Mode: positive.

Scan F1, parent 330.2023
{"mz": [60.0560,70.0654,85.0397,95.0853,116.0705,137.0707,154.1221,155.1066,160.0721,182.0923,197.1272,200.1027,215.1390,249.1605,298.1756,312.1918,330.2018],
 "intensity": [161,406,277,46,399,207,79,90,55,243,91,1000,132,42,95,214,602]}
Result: Ion formula C15H28N3O5+; adduct and structure open. (p = 0.98). Retention time: 2.1 min.
Annotated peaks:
- 330.2018 C15H28N3O5+ (precursor)
- 312.1918 C15H26N3O4+ loss of H2O
- 298.1756 C14H24N3O4+ loss of CH4O
- 249.1605 C14H21N2O2+ loss of CH7NO3
- 215.1390 C10H19N2O3+
- 200.1027 C8H14N3O3+
- 182.0923 C8H12N3O2+
- 160.0721 C5H10N3O3+
- 155.1066 C9H15O2+
- 154.1221 C9H16NO+
- 137.0707 C7H9N2O+
- 116.0705 C5H10NO2+
- 95.0853 C7H11+
- 85.0397 C3H5N2O+
- 70.0654 C4H8N+

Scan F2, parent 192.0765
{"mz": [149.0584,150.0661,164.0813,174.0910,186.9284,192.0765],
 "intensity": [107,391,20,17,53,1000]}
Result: Likely formula C9H9N3O2 ([M+H]+, ion C9H10N3O2+). (p = 0.78). Retention time: 0.5 min.
Ranked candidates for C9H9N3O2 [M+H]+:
- CC(=O)Cc1cnc2cc[nH]c(=O)n12 (in silico) 0.10
- not listed 0.90
Annotated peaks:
- 192.0765 C9H10N3O2+ (precursor)
- 164.0813 C8H10N3O+ loss of CO
- 150.0661 C7H8N3O+ loss of C2H2O
- 149.0584 C7H7N3O+•

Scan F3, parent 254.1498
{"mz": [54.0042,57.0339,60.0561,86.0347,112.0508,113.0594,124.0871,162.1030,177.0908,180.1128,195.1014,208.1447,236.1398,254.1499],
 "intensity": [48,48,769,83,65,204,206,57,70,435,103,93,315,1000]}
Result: Ion formula probably C12H20N3O3+. (p = 0.87). Retention time: 1.8 min.
Annotated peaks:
- 254.1499 C12H20N3O3+ (precursor)
- 236.1398 C12H18N3O2+ loss of H2O
- 208.1447 C11H18N3O+ loss of CH2O2
- 195.1014 C11H15O3+ loss of CH5N3
- 180.1128 C9H14N3O+ loss of C3H6O2
- 177.0908 C11H13O2+ loss of CH7N3O
- 162.1030 C9H12N3+ loss of C3H8O3
- 124.0871 C6H10N3+
- 113.0594 C6H9O2+
- 112.0508 C4H6N3O+
- 57.0339 C3H5O+

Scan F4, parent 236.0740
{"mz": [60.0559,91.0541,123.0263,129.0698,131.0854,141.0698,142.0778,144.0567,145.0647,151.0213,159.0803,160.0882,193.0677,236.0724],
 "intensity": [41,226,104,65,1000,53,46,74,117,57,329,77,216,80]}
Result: Ion formula probably C12H14NO2S+. (p = 0.80). Retention time: 0.7 min.
Annotated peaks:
- 236.0724 C12H14NO2S+ (precursor)
- 193.0677 C11H13OS+ loss of HNCO
- 159.0803 C11H11O+ loss of CH3NOS
- 151.0213 C8H7OS+ loss of C4H7NO
- 145.0647 C10H9O+ loss of C2H5NOS
- 141.0698 C11H9+ loss of CH5NO2S
- 131.0854 C10H11+
- 129.0698 C10H9+
- 123.0263 C7H7S+
- 91.0541 C7H7+

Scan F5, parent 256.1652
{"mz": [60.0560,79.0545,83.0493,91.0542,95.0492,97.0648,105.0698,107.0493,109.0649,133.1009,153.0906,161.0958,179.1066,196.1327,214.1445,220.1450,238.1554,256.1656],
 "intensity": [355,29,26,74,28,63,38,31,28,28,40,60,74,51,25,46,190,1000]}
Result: Ion formula C12H22N3O3+; adduct and structure open. (p = 0.94). Retention time: 0.9 min.
Annotated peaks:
- 256.1656 C12H22N3O3+ (precursor)
- 238.1554 C12H20N3O2+ loss of H2O
- 220.1450 C12H18N3O+ loss of 2 H2O
- 214.1445 C11H20NO3+ loss of CH2N2
- 196.1327 C11H18NO2+ loss of CH4N2O
- 179.1066 C11H15O2+ loss of CH7N3O
- 161.0958 C11H13O+ loss of CH9N3O2
- 153.0906 C9H13O2+
- 133.1009 C10H13+
- 109.0649 C7H9O+
- 107.0493 C7H7O+
- 105.0698 C8H9+
- 97.0648 C6H9O+
- 95.0492 C6H7O+
- 91.0542 C7H7+
- 83.0493 C5H7O+
- 79.0545 C6H7+

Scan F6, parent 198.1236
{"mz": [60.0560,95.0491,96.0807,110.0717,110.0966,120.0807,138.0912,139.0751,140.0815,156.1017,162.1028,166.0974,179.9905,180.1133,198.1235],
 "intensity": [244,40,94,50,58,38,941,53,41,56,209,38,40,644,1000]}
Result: Ion formula C9H16N3O2+; adduct and structure open. (p = 0.99). Retention time: 0.5 min.
Annotated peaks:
- 198.1235 C9H16N3O2+ (precursor)
- 180.1133 C9H14N3O+ loss of H2O
- 166.0974 C8H12N3O+ loss of CH4O
- 162.1028 C9H12N3+ loss of 2 H2O
- 156.1017 C8H14NO2+ loss of CH2N2
- 140.0815 C6H10N3O+ loss of C3H6O
- 139.0751 C8H11O2+ loss of CH5N3
- 138.0912 C8H12NO+ loss of CH4N2O
- 120.0807 C8H10N+ loss of CH6N2O2
- 110.0966 C7H12N+ loss of C2H4N2O2
- 110.0717 C5H8N3+ loss of C4H8O2
- 96.0807 C6H10N+
- 95.0491 C6H7O+

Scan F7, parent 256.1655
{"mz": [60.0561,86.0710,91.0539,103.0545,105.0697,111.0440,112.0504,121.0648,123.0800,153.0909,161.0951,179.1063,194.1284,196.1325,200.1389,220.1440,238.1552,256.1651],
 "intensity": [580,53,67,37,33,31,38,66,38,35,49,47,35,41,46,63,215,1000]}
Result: Ion formula C12H22N3O3+; adduct and structure open. (p = 0.94). Retention time: 1.3 min.
Annotated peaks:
- 256.1651 C12H22N3O3+ (precursor)
- 238.1552 C12H20N3O2+ loss of H2O
- 220.1440 C12H18N3O+ loss of 2 H2O
- 200.1389 C9H18N3O2+ loss of C3H4O
- 196.1325 C11H18NO2+ loss of CH4N2O
- 194.1284 C10H16N3O+ loss of C2H6O2
- 179.1063 C11H15O2+ loss of CH7N3O
- 161.0951 C11H13O+ loss of CH9N3O2
- 153.0909 C9H13O2+
- 123.0800 C8H11O+
- 121.0648 C8H9O+
- 112.0504 C4H6N3O+
- 111.0440 C6H7O2+
- 105.0697 C8H9+
- 103.0545 C8H7+
- 91.0539 C7H7+
- 86.0710 C3H8N3+

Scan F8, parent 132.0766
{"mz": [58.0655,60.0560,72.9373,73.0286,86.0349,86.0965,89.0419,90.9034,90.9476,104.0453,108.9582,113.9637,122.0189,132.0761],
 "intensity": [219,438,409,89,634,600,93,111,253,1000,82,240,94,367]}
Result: Likely formula C4H9N3O2 ([M+H]+, ion C4H10N3O2+). (p = 0.95). Retention time: 0.4 min.
Ranked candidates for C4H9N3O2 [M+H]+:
- CCOC(=O)NN=NC (in silico) 0.07
- ethyl N-(diaminomethylidene)carbamate, CCOC(=O)N=C(N)N 0.04
- CCOC(=O)NC=NN (in silico) 0.03
- not listed 0.86
Annotated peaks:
- 132.0761 C4H10N3O2+ (precursor)
- 73.0286 C3H5O2+ loss of CH5N3
- 58.0655 C3H8N+ loss of CH2N2O2

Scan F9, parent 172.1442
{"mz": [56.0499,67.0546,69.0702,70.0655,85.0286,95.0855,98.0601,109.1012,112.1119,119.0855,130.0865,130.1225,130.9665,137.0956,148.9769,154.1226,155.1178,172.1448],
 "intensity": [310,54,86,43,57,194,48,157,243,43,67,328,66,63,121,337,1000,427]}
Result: Ion formula C8H18N3O+; adduct and structure open. (p = 0.99). Retention time: 0.6 min.
Annotated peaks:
- 172.1448 C8H18N3O+ (precursor)
- 155.1178 C8H15N2O+ loss of NH3
- 130.1225 C7H16NO+ loss of CH2N2
- 112.1119 C7H14N+ loss of CH4N2O
- 98.0601 C5H8NO+ loss of C3H10N2
- 95.0855 C7H11+ loss of CH7N3O
- 70.0655 C4H8N+
- 69.0702 C5H9+
- 67.0546 C5H7+
- 56.0499 C3H6N+

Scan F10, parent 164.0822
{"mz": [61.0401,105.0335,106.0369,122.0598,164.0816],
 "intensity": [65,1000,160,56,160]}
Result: Likely formula C8H9N3O ([M+H]+, ion C8H10N3O+). (p = 0.97). Retention time: 1.1 min.
Ranked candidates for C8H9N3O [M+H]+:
- N-(diaminomethylidene)benzamide, NC(N)=NC(=O)c1ccccc1 0.48
- not listed 0.52
Annotated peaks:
- 164.0816 C8H10N3O+ (precursor)
- 122.0598 C7H8NO+ loss of CH2N2
- 105.0335 C7H5O+ loss of CH5N3

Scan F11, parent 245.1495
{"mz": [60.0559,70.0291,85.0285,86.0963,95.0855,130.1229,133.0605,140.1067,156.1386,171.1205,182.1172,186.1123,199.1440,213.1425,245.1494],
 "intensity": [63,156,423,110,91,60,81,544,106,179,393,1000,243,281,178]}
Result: Likely formula C11H20N2O4 ([M+H]+, ion C11H21N2O4+). Likely class: Carboxylic acids and derivatives. (p = 0.97). Retention time: 1.6 min.
Annotated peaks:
- 245.1494 C11H21N2O4+ (precursor)
- 199.1440 C10H19N2O2+ loss of CH2O2
- 186.1123 C9H16NO3+ loss of C2H5NO
- 182.1172 C10H16NO2+ loss of CH5NO2
- 156.1386 C9H18NO+ loss of C2H3NO3
- 140.1067 C8H14NO+
- 133.0605 C4H9N2O3+
- 130.1229 C7H16NO+
- 95.0855 C7H11+
- 86.0963 C5H12N+
- 85.0285 C4H5O2+
- 70.0291 C3H4NO+

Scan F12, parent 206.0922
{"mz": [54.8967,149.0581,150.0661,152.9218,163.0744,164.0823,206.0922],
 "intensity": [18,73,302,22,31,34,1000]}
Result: Likely formula C10H11N3O2 ([M+H]+, ion C10H12N3O2+). (p = 0.97). Retention time: 0.7 min.
Annotated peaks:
- 206.0922 C10H12N3O2+ (precursor)
- 164.0823 C8H10N3O+ loss of C2H2O
- 150.0661 C7H8N3O+ loss of C3H4O
- 149.0581 C7H7N3O+•

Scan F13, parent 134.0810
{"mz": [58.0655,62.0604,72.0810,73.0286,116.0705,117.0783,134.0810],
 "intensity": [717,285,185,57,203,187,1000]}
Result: Ion formula C5H12NO3+; adduct and structure open. (p = 1.00). Retention time: 0.3 min.
Annotated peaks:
- 134.0810 C5H12NO3+ (precursor)
- 116.0705 C5H10NO2+ loss of H2O
- 73.0286 C3H5O2+ loss of C2H7NO
- 72.0810 C4H10N+ loss of CH2O3
- 62.0604 C2H8NO+ loss of C3H4O2
- 58.0655 C3H8N+ loss of C2H4O3

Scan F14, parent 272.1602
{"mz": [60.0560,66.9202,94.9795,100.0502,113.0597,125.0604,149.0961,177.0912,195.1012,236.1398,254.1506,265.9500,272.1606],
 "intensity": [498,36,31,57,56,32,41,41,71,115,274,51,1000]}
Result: Ion formula C12H22N3O4+; adduct and structure open. (p = 0.95). Retention time: 0.6 min.
Annotated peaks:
- 272.1606 C12H22N3O4+ (precursor)
- 254.1506 C12H20N3O3+ loss of H2O
- 236.1398 C12H18N3O2+ loss of 2 H2O
- 195.1012 C11H15O3+ loss of CH7N3O
- 177.0912 C11H13O2+ loss of CH9N3O2
- 149.0961 C10H13O+
- 125.0604 C7H9O2+
- 113.0597 C6H9O2+
- 100.0502 C3H6N3O+

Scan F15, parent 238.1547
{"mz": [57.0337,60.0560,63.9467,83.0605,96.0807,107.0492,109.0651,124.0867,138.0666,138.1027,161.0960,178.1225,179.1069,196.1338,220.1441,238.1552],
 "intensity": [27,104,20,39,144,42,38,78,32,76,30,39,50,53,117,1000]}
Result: Ion formula C12H20N3O2+; adduct and structure open. (p = 0.97). Retention time: 2.0 min.
Annotated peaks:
- 238.1552 C12H20N3O2+ (precursor)
- 220.1441 C12H18N3O+ loss of H2O
- 196.1338 C11H18NO2+ loss of CH2N2
- 179.1069 C11H15O2+ loss of CH5N3
- 178.1225 C11H16NO+ loss of CH4N2O
- 161.0960 C11H13O+ loss of CH7N3O
- 138.1027 C7H12N3+
- 138.0666 C6H8N3O+
- 124.0867 C6H10N3+
- 109.0651 C7H9O+
- 107.0492 C7H7O+
- 96.0807 C6H10N+
- 83.0605 C4H7N2+
- 57.0337 C3H5O+

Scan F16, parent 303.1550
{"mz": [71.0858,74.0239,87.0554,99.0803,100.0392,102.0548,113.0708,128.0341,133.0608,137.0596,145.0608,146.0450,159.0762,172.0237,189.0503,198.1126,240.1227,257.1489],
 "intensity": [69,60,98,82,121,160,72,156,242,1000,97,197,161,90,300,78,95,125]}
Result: Ion formula C13H23N2O6+; adduct and structure open. (p = 0.96). Retention time: 1.8 min.
Annotated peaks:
- 257.1489 C12H21N2O4+ loss of CH2O2
- 240.1227 C12H18NO4+ loss of CH5NO2
- 198.1126 C10H16NO3+
- 189.0503 C6H9N2O5+
- 172.0237 C6H6NO5+
- 159.0762 C6H11N2O3+
- 146.0450 C5H8NO4+
- 145.0608 C5H9N2O3+
- 137.0596 C8H9O2+
- 133.0608 C4H9N2O3+
- 128.0341 C5H6NO3+
- 113.0708 C5H9N2O+
- 102.0548 C4H8NO2+
- 100.0392 C4H6NO2+
- 99.0803 C6H11O+
- 87.0554 C3H7N2O+
- 74.0239 C2H4NO2+
- 71.0858 C5H11+

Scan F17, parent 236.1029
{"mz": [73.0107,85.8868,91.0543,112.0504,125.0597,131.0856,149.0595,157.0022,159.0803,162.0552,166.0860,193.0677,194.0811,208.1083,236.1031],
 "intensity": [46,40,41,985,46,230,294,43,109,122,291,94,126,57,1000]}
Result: Likely formula C11H13N3O3 ([M+H]+, ion C11H14N3O3+). (p = 0.95). Retention time: 1.1 min.
Annotated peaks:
- 236.1031 C11H14N3O3+ (precursor)
- 208.1083 C10H14N3O2+ loss of CO
- 194.0811 C10H12NO3+ loss of CH2N2
- 166.0860 C9H12NO2+ loss of C2H2N2O
- 162.0552 C9H8NO2+ loss of C2H6N2O
- 149.0595 C9H9O2+ loss of C2H5N3O
- 131.0856 C10H11+
- 125.0597 C7H9O2+
- 112.0504 C4H6N3O+
- 91.0543 C7H7+

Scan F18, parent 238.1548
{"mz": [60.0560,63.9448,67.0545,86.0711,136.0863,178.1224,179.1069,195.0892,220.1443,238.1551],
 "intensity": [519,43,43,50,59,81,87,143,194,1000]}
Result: Ion formula probably C12H20N3O2+. (p = 0.84). Retention time: 1.2 min.
Annotated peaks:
- 238.1551 C12H20N3O2+ (precursor)
- 220.1443 C12H18N3O+ loss of H2O
- 179.1069 C11H15O2+ loss of CH5N3
- 178.1224 C11H16NO+ loss of CH4N2O
- 136.0863 C7H10N3+
- 86.0711 C3H8N3+
- 67.0545 C5H7+

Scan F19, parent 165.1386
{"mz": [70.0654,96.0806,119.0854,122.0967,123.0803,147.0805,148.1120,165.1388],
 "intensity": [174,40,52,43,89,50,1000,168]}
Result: Likely formula C10H16N2 ([M+H]+, ion C10H17N2+). (p = 0.73). Retention time: 1.1 min.
Annotated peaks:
- 165.1388 C10H17N2+ (precursor)
- 148.1120 C10H14N+ loss of NH3
- 122.0967 C8H12N+ loss of C2H5N
- 119.0854 C9H11+ loss of CH6N2
- 96.0806 C6H10N+ loss of C4H7N
- 70.0654 C4H8N+ loss of C6H9N

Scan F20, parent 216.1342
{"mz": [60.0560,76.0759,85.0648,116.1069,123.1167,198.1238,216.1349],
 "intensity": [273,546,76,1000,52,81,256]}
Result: Ion formula C9H18N3O3+; adduct and structure open. (p = 0.95). Retention time: 0.5 min.
Annotated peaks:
- 216.1349 C9H18N3O3+ (precursor)
- 198.1238 C9H16N3O2+ loss of H2O
- 116.1069 C6H14NO+
- 85.0648 C5H9O+
- 76.0759 C3H10NO+

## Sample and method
Source given for the study: environmental samples
MS platform: Q Exactive
Method: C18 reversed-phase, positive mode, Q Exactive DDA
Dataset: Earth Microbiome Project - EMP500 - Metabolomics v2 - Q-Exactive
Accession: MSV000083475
